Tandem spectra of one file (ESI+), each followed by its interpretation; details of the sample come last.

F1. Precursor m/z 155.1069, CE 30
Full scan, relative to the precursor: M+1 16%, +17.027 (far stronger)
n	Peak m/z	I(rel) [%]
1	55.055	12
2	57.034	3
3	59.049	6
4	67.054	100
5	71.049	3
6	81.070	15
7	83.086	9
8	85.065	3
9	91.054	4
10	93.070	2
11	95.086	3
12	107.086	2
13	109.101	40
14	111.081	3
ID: Ion formula C9H15O2+; adduct and structure open. May be an in-source fragment. (p = 1.00). Elutes at 67 s.
Annotated peaks: 109.101 = C8H13+ (loss of CH2O2) | 83.086 = C6H11+ (loss of C3H4O2) | 81.070 = C6H9+ (loss of C3H6O2) | 67.054 = C5H7+ (loss of C4H8O2) | 59.049 = C3H7O+ (loss of C6H8O) | 55.055 = C4H7+

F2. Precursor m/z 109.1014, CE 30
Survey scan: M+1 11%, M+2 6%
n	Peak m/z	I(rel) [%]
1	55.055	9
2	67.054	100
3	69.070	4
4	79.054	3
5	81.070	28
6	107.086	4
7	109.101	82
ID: Ion formula C8H13+; adduct and structure open. (p = 1.00). Elutes at 67 s.
Annotated peaks: 109.101 = C8H13+ precursor | 81.070 = C6H9+ (loss of C2H4) | 67.054 = C5H7+ (loss of C3H6) | 55.055 = C4H7+ (loss of C4H6)

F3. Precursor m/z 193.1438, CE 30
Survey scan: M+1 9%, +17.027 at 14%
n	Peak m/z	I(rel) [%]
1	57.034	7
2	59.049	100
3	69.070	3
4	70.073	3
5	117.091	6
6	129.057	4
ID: Ion formula C9H21O4+; adduct and structure open. (p = 0.99). Elutes at 67 s.
Annotated peaks: 117.091 = C6H13O2+ (loss of C3H8O2) | 59.049 = C3H7O+ | 57.034 = C3H5O+

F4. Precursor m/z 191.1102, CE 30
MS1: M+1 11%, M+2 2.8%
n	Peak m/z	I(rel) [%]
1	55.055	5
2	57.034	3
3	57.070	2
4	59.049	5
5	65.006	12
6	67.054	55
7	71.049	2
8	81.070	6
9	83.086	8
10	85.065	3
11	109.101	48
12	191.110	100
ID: Ion formula C9H19O2S+; adduct and structure open. (p = 0.99). Elutes at 67 s.
Annotated peaks: 191.110 = C9H19O2S+ precursor | 109.101 = C8H13+ (loss of CH6O2S) | 85.065 = C5H9O+ | 83.086 = C6H11+ | 81.070 = C6H9+ | 71.049 = C4H7O+ | 67.054 = C5H7+ | 65.006 = CH5OS+ | 59.049 = C3H7O+ | 57.034 = C3H5O+ | 55.055 = C4H7+

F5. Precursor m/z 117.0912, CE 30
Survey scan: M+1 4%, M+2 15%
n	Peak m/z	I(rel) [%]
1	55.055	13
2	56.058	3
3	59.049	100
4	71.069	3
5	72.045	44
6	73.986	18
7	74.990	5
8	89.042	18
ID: Ion formula C6H13O2+; adduct and structure open. (p = 1.00). Elutes at 68 s.
Annotated peaks: 59.049 = C3H7O+ (loss of C3H6O) | 55.055 = C4H7+ (loss of C2H6O2)

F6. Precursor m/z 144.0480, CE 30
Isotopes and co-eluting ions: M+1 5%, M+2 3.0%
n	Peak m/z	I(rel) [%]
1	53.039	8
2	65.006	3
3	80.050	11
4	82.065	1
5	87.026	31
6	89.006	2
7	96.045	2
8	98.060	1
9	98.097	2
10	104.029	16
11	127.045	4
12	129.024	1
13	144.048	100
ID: Ion formula C6H10NOS+; adduct and structure open. (p = 0.99). Elutes at 68 s.
Annotated peaks: 144.048 = C6H10NOS+ precursor | 96.045 = C5H6NO+ (loss of CH4S) | 89.006 = C3H5OS+ (loss of C3H5N) | 87.026 = C4H7S+ (loss of C2H3NO) | 80.050 = C5H6N+ (loss of CH4OS) | 65.006 = CH5OS+ (loss of C5H5N) | 53.039 = C4H5+ (loss of C2H5NOS)

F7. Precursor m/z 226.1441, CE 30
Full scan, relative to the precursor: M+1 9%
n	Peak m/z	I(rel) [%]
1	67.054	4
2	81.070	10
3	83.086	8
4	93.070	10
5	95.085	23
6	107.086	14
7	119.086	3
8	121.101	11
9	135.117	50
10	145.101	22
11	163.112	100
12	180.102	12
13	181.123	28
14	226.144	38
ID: Ion formula C12H20NO3+; adduct and structure open. (p = 1.00). Elutes at 69 s.
Annotated peaks: 226.144 = C12H20NO3+ precursor | 181.123 = C11H17O2+ (loss of CH3NO) | 180.102 = C10H14NO2+ (loss of C2H6O) | 163.112 = C11H15O+ (loss of CH5NO2) | 145.101 = C11H13+ (loss of CH7NO3) | 135.117 = C10H15+ (loss of C2H5NO3) | 121.101 = C9H13+ | 107.086 = C8H11+ | 95.085 = C7H11+ | 93.070 = C7H9+ | 83.086 = C6H11+ | 81.070 = C6H9+

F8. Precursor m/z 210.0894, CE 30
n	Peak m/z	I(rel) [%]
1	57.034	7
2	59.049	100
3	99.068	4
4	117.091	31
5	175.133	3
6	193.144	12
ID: Ion formula C9H17KNO2+; adduct and structure open. Another ion of the same compound would help confirm this. (p = 0.93). Elutes at 69 s.
Annotated peaks: 117.091 = C6H13O2+ (loss of C3H4KN) | 59.049 = C3H7O+ | 57.034 = C3H5O+

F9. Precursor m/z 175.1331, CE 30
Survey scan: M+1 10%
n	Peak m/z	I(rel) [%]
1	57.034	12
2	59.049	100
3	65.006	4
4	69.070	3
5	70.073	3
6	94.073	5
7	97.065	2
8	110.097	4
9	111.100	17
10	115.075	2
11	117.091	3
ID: C9H19O3+; most likely C9H18O3 as [M+H]+. No structure assigned. (p = 0.93). Elutes at 70 s.
Candidates, with the chance of each: 0.30 2,4,6-Triethyl-1,3,5-trioxane, CCC1OC(CC)OC(CC)O1 as [M+H]+ | 0.05 2,5,8-trimethyl-1,4,7-trioxonane, CC1COC(C)COC(C)CO1 as [M+H]+ | 0.04 2-[2-(2-hydroxypropoxy)propoxy]propan-1-ol, CC(O)COC(C)COC(C)CO as [M+H-H2O]+ | 0.03 2,5,9-trimethyl-1,4,7-trioxonane, CC1COCC(C)OC(C)CO1 as [M+H]+ | 0.03 2-(2-prop-1-enoxypropoxy)propan-1-ol, CC=COC(C)COC(C)CO as [M+H]+ | 0.55 other
Annotated peaks: 59.049 = C3H7O+ | 57.034 = C3H5O+

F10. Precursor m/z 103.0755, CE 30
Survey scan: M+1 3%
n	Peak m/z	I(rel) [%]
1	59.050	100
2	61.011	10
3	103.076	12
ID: Ion formula C5H11O2+; adduct and structure open. (p = 1.00). Elutes at 70 s.
Candidates, with the chance of each: 0.17 2,4-Dimethyl-1,3-dioxolane, CC1COC(C)O1 as [M+H]+ | 0.04 2,2-dimethyl-1,3-dioxolane, CC1(C)OCCO1 as [M+H]+ | 0.03 2-(2-Methoxyethoxy)ethanol, COCCOCCO as [M+H-H2O]+ | 0.76 other
Annotated peaks: 103.076 = C5H11O2+ precursor | 59.050 = C3H7O+ (loss of C2H4O)

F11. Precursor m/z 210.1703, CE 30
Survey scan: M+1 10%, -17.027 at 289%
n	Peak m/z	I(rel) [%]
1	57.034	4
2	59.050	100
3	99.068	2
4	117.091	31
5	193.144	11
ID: C9H24NO4+; most likely C9H20O4 as [M+NH4]+. No structure assigned. Likely class: Organooxygen compounds. (p = 0.98). Elutes at 71 s.
Candidates for C9H20O4 [M+NH4]+, with the chance of each: 0.14 1-[2-(2-hydroxypropoxy)propoxy]propan-2-ol, CC(O)COCC(C)OCC(C)O | 0.12 3-[3-(3-hydroxypropoxy)propoxy]propan-1-ol, OCCCOCCCOCCCO | 0.07 2-[2-(2-hydroxypropoxy)propoxy]propan-1-ol, CC(O)COC(C)COC(C)CO | 0.67 other
Annotated peaks: 193.144 = C9H21O4+ (loss of NH3) | 117.091 = C6H13O2+ (loss of C3H11NO2) | 59.050 = C3H7O+

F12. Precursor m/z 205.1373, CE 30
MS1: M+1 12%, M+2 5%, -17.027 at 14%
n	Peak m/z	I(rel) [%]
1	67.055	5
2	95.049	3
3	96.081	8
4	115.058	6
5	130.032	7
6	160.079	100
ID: Ion formula probably C9H21N2OS+. (p = 0.83). Elutes at 71 s.
Annotated peaks: 160.079 = C7H14NOS+ (loss of C2H7N) | 115.058 = C6H11S+ (loss of C3H10N2O) | 96.081 = C6H10N+ | 67.055 = C5H7+

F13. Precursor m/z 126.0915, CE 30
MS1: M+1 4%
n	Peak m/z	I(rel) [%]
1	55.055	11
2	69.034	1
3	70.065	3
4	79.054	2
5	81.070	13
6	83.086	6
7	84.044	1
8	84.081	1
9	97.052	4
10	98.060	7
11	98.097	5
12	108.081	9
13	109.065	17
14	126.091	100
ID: Ion formula C7H12NO+; adduct and structure open. (p = 1.00). Elutes at 72 s.
Annotated peaks: 126.091 = C7H12NO+ precursor | 109.065 = C7H9O+ (loss of NH3) | 108.081 = C7H10N+ (loss of H2O) | 98.097 = C6H12N+ (loss of CO) | 98.060 = C5H8NO+ (loss of C2H4) | 84.081 = C5H10N+ (loss of C2H2O) | 84.044 = C4H6NO+ (loss of C3H6) | 83.086 = C6H11+ (loss of HNCO) | 81.070 = C6H9+ (loss of CH3NO) | 79.054 = C6H7+ (loss of CH5NO) | 70.065 = C4H8N+ (loss of C3H4O) | 69.034 = C4H5O+ (loss of C3H7N) | 55.055 = C4H7+ (loss of C3H5NO)

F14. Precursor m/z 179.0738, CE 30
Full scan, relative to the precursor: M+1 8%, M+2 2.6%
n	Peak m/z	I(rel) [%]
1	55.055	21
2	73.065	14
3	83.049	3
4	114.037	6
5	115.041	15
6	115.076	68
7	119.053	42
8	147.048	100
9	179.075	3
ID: C7H15O3S+; most likely C7H14O3S as [M+H]+. No structure assigned. (p = 0.99). Elutes at 72 s.
Candidates for C7H14O3S [M+H]+, with the chance of each: 0.43 methyl 5-methylsulfinylpentanoate, COC(=O)CCCCS(C)=O | 0.57 other
Annotated peaks: 179.075 = C7H15O3S+ precursor | 147.048 = C6H11O2S+ (loss of CH4O) | 119.053 = C5H11OS+ (loss of C2H4O2) | 115.076 = C6H11O2+ (loss of CH4OS) | 73.065 = C4H9O+ | 55.055 = C4H7+

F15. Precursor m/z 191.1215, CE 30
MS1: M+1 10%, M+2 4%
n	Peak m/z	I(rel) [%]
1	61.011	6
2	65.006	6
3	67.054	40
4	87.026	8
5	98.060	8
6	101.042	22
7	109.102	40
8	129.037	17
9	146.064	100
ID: Ion formula probably C8H19N2OS+. Another ion of the same compound would help confirm this. (p = 0.88). Elutes at 73 s.
Annotated peaks: 146.064 = C6H12NOS+ (loss of C2H7N) | 109.102 = C8H13+ (loss of H6N2OS) | 101.042 = C5H9S+ (loss of C3H10N2O) | 98.060 = C5H8NO+ (loss of C3H11NS) | 87.026 = C4H7S+ | 67.054 = C5H7+ | 65.006 = CH5OS+ | 61.011 = C2H5S+

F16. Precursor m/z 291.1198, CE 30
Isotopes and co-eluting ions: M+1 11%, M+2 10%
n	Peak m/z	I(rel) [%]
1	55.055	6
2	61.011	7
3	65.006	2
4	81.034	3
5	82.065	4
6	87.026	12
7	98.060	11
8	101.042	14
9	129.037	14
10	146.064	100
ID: Ion formula C12H23N2O2S2+; adduct and structure open. (p = 0.97). Elutes at 73 s.
Annotated peaks: 146.064 = C6H12NOS+ | 129.037 = C6H9OS+ | 101.042 = C5H9S+ | 98.060 = C5H8NO+ | 87.026 = C4H7S+ | 61.011 = C2H5S+ | 55.055 = C4H7+

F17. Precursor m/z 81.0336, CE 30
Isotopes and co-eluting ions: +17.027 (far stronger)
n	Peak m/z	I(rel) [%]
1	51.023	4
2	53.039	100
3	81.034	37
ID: Ion formula C5H5O+; adduct and structure open. (p = 1.00). Elutes at 74 s.
Annotated peaks: 81.034 = C5H5O+ precursor | 53.039 = C4H5+ (loss of CO) | 51.023 = C4H3+ (loss of CH2O)

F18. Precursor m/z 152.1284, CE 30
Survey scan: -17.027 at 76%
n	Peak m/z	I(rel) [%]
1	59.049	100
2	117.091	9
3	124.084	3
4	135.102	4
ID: C6H18NO3+; most likely C6H14O3 as [M+NH4]+. No structure assigned. Likely class: Organooxygen compounds. (p = 0.98). Elutes at 75 s.
Candidates for C6H14O3 [M+NH4]+, with the chance of each: 0.06 1,1'-oxydi-2-propanol, CC(O)COCC(C)O | 0.05 poly(propylene glycol) macromolecule, CC(O)COC(C)CO | 0.89 other
Annotated peaks: 117.091 = C6H13O2+ (loss of H2O + NH3) | 59.049 = C3H7O+ (loss of C3H11NO2)

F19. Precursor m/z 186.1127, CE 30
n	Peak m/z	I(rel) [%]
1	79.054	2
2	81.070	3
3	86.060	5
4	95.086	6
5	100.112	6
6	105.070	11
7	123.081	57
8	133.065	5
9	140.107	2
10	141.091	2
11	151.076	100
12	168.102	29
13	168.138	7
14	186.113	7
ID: Ion formula C9H16NO3+; adduct and structure open. (p = 1.00). Elutes at 76 s.
Annotated peaks: 186.113 = C9H16NO3+ precursor | 168.102 = C9H14NO2+ (loss of H2O) | 151.076 = C9H11O2+ (loss of H2O + NH3) | 133.065 = C9H9O+ (loss of 2 H2O + NH3) | 123.081 = C8H11O+ (loss of CH5NO2) | 105.070 = C8H9+ (loss of CH7NO3) | 100.112 = C6H14N+ (loss of C3H2O3) | 95.086 = C7H11+ (loss of C2H5NO3) | 86.060 = C4H8NO+

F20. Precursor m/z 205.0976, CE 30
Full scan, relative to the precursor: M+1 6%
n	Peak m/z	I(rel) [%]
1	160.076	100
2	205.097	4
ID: C11H13N2O2+; most likely C11H12N2O2 as [M+H]+. No structure assigned. (p = 0.96). Elutes at 76 s.
Annotated peaks: 205.097 = C11H13N2O2+ precursor | 160.076 = C10H10NO+ (loss of CH3NO)

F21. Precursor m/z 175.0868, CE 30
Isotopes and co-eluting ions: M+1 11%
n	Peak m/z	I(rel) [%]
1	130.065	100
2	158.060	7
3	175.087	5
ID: C10H11N2O+; most likely C10H10N2O as [M+H]+. No structure assigned. Likely class: Indoles and derivatives. (p = 0.99). Elutes at 76 s.
Candidates for C10H10N2O [M+H]+, with the chance of each: 0.30 indole-3-acetamide, NC(=O)Cc1c[nH]c2ccccc12 | 0.70 other
Annotated peaks: 175.087 = C10H11N2O+ precursor | 158.060 = C10H8NO+ (loss of NH3) | 130.065 = C9H8N+ (loss of CH3NO)

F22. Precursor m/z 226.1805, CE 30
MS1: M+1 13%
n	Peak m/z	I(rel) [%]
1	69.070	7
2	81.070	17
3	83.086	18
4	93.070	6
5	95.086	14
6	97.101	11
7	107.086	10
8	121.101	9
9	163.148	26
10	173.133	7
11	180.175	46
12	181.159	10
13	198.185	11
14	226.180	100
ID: Ion formula C13H24NO2+; adduct and structure open. (p = 1.00). Elutes at 77 s.
Annotated peaks: 226.180 = C13H24NO2+ precursor | 198.185 = C12H24NO+ (loss of CO) | 181.159 = C12H21O+ (loss of CH3NO) | 180.175 = C12H22N+ (loss of CH2O2) | 173.133 = C13H17+ (loss of 2 H2O + NH3) | 163.148 = C12H19+ (loss of CH5NO2) | 121.101 = C9H13+ | 107.086 = C8H11+ | 97.101 = C7H13+ | 95.086 = C7H11+ | 93.070 = C7H9+ | 83.086 = C6H11+ | 81.070 = C6H9+ | 69.070 = C5H9+

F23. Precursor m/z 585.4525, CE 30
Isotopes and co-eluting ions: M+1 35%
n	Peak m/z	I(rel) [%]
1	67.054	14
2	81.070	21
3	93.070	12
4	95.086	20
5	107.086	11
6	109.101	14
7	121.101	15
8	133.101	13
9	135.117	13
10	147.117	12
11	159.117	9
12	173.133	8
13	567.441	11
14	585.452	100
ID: Ion formula C37H61O5+; adduct and structure open. (p = 0.96). Elutes at 77 s.
Annotated peaks: 585.452 = C37H61O5+ precursor | 567.441 = C37H59O4+ (loss of H2O) | 173.133 = C13H17+ | 159.117 = C12H15+ | 147.117 = C11H15+ | 135.117 = C10H15+ | 133.101 = C10H13+ | 121.101 = C9H13+ | 109.101 = C8H13+ | 107.086 = C8H11+ | 95.086 = C7H11+ | 93.070 = C7H9+ | 81.070 = C6H9+ | 67.054 = C5H7+

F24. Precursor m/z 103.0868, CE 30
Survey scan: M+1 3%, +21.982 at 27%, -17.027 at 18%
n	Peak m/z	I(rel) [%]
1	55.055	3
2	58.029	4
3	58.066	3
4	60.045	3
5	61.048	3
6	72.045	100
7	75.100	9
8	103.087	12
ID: C4H11N2O+; most likely C4H10N2O as [M+H]+. No structure assigned. Likely class: Organic carbonic acids and derivatives. (p = 0.98). Elutes at 78 s.
Candidates for C4H10N2O [M+H]+, with the chance of each: 0.22 Trimethylurea, CNC(=O)N(C)C | 0.78 other
Annotated peaks: 103.087 = C4H11N2O+ precursor | 72.045 = C3H6NO+ (loss of CH5N) | 58.029 = C2H4NO+ (loss of C2H7N)

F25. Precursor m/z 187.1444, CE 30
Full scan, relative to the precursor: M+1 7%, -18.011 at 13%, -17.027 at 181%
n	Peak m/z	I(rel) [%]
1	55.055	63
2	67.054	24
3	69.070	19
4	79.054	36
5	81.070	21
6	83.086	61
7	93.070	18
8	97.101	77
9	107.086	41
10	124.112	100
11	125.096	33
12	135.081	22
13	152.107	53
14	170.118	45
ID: Ion formula C9H19N2O2+; adduct and structure open. (p = 1.00). Elutes at 78 s.
Annotated peaks: 170.118 = C9H16NO2+ (loss of NH3) | 152.107 = C9H14NO+ (loss of H2O + NH3) | 125.096 = C8H13O+ (loss of CH6N2O) | 124.112 = C8H14N+ (loss of CH5NO2) | 107.086 = C8H11+ (loss of CH8N2O2) | 97.101 = C7H13+ (loss of C2H6N2O2) | 93.070 = C7H9+ (loss of C2H10N2O2) | 83.086 = C6H11+ | 81.070 = C6H9+ | 79.054 = C6H7+ | 69.070 = C5H9+ | 67.054 = C5H7+ | 55.055 = C4H7+

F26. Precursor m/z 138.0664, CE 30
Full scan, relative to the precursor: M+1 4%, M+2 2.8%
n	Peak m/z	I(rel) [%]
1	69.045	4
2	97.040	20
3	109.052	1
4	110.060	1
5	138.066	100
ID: Ion formula C6H8N3O+; adduct and structure open. (p = 1.00). Elutes at 78 s.
Annotated peaks: 138.066 = C6H8N3O+ precursor | 97.040 = C4H5N2O+ (loss of C2H3N) | 69.045 = C3H5N2+ (loss of C3H3NO)

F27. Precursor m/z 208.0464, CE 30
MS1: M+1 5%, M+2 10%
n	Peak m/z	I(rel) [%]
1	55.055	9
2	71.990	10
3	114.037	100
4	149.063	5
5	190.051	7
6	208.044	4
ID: C7H14NO2S2+; most likely C7H13NO2S2 as [M+H]+. No structure assigned. (p = 0.94). Elutes at 79 s.
Candidates for C7H13NO2S2 [M+H]+, with the chance of each: 0.12 [O-][S+](CCO)CCCCN=C=S (in silico) | 0.05 CCS(=O)(=O)CCCCN=C=S (in silico) | 0.83 other
Annotated peaks: 149.063 = C6H13O2S+ (loss of CHNS) | 114.037 = C5H8NS+ (loss of C2H6O2S) | 71.990 = C2H2NS+ | 55.055 = C4H7+

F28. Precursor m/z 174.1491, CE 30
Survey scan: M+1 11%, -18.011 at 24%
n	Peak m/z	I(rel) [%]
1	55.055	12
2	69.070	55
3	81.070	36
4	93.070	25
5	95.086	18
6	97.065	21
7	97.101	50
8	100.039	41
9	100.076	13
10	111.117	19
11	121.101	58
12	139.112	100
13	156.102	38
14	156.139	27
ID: Ion formula C9H20NO2+; adduct and structure open. Likely class: Fatty Acyls. (p = 1.00). Elutes at 80 s.
Annotated peaks: 156.139 = C9H18NO+ (loss of H2O) | 139.112 = C9H15O+ (loss of H2O + NH3) | 121.101 = C9H13+ (loss of 2 H2O + NH3) | 111.117 = C8H15+ (loss of CH5NO2) | 100.076 = C5H10NO+ (loss of C4H10O) | 97.101 = C7H13+ (loss of C2H7NO2) | 97.065 = C6H9O+ (loss of C3H11NO) | 95.086 = C7H11+ (loss of C2H9NO2) | 93.070 = C7H9+ (loss of C2H11NO2) | 81.070 = C6H9+ (loss of C3H11NO2) | 69.070 = C5H9+ | 55.055 = C4H7+

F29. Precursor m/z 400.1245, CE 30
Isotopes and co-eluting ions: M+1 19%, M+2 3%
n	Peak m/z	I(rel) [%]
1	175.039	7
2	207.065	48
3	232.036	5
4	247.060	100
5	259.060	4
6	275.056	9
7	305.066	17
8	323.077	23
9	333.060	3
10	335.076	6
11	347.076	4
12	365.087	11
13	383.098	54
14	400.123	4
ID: C17H22NO10+; most likely C17H18O10 as [M+NH4]+. No structure assigned. (p = 0.93). Elutes at 80 s.
Annotated peaks: 400.123 = C17H22NO10+ precursor | 383.098 = C17H19O10+ (loss of NH3) | 365.087 = C17H17O9+ (loss of H2O + NH3) | 347.076 = C17H15O8+ (loss of 2 H2O + NH3) | 335.076 = C16H15O8+ (loss of CH7NO2) | 323.077 = C15H15O8+ (loss of C2H7NO2) | 305.066 = C15H13O7+ (loss of C2H9NO3) | 275.056 = C14H11O6+ | 247.060 = C13H11O5+ | 207.065 = C11H11O4+ | 175.039 = C10H7O3+

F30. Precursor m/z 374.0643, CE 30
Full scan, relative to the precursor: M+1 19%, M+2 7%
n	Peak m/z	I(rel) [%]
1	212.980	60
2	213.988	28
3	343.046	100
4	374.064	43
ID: Ion formula C16H17KNO7+; adduct and structure open. Another ion of the same compound would help confirm this. (p = 0.98). Elutes at 81 s.
Annotated peaks: 374.064 = C16H17KNO7+ precursor | 343.046 = C15H14KNO6+• | 212.980 = C6H6KO6+

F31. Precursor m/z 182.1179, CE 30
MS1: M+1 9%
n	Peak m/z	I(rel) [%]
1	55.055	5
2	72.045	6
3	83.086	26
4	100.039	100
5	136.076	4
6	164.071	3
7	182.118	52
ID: Ion formula C10H16NO2+; adduct and structure open. (p = 1.00). Elutes at 81 s.
Annotated peaks: 182.118 = C10H16NO2+ precursor | 100.039 = C4H6NO2+ (loss of C6H10) | 83.086 = C6H11+ (loss of C4H5NO2) | 72.045 = C3H6NO+ | 55.055 = C4H7+

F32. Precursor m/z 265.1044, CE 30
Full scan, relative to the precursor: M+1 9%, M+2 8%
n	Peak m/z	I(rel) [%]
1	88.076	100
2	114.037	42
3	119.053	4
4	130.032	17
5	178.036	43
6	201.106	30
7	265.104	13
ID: C10H21N2O2S2+; most likely C10H20N2O2S2 as [M+H]+. No structure assigned. Likely class: Oxazinanes. (p = 0.99). Elutes at 82 s.
Candidates for C10H20N2O2S2 [M+H]+, with the chance of each: 0.19 N-(4-methylsulfinylbutyl)morpholine-4-carbothioamide, CS(=O)CCCCNC(=S)N1CCOCC1 | 0.81 other
Annotated peaks: 265.104 = C10H21N2O2S2+ precursor | 201.106 = C9H17N2OS+ (loss of CH4OS) | 178.036 = C6H12NOS2+ (loss of C4H9NO) | 130.032 = C5H8NOS+ | 114.037 = C5H8NS+ | 88.076 = C4H10NO+

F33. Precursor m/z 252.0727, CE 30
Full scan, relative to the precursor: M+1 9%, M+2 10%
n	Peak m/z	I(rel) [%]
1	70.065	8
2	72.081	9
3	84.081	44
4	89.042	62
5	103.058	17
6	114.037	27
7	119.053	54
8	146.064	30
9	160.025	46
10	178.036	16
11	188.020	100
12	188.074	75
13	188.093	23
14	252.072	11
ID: C9H18NO3S2+; most likely C9H17NO3S2 as [M+H]+. No structure assigned. (p = 0.95). Elutes at 82 s.
Annotated peaks: 252.072 = C9H18NO3S2+ precursor | 188.074 = C8H14NO2S+ (loss of CH4OS) | 188.020 = C7H10NOS2+ (loss of C2H8O2) | 178.036 = C6H12NOS2+ (loss of C3H6O2) | 160.025 = C6H10NS2+ (loss of C3H8O3) | 146.064 = C6H12NOS+ | 119.053 = C5H11OS+ | 114.037 = C5H8NS+ | 103.058 = C5H11S+ | 89.042 = C4H9S+ | 84.081 = C5H10N+ | 72.081 = C4H10N+ | 70.065 = C4H8N+

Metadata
Organism or sample type: Arabidopsis thaliana
Instrument: Thermo Q Exactive HF hybrid Orbitrap
Method: HILIC amide, positive mode
Material: plant tissue
Dataset: Arabidopsis Nit1 knockout metabolomics
Accession: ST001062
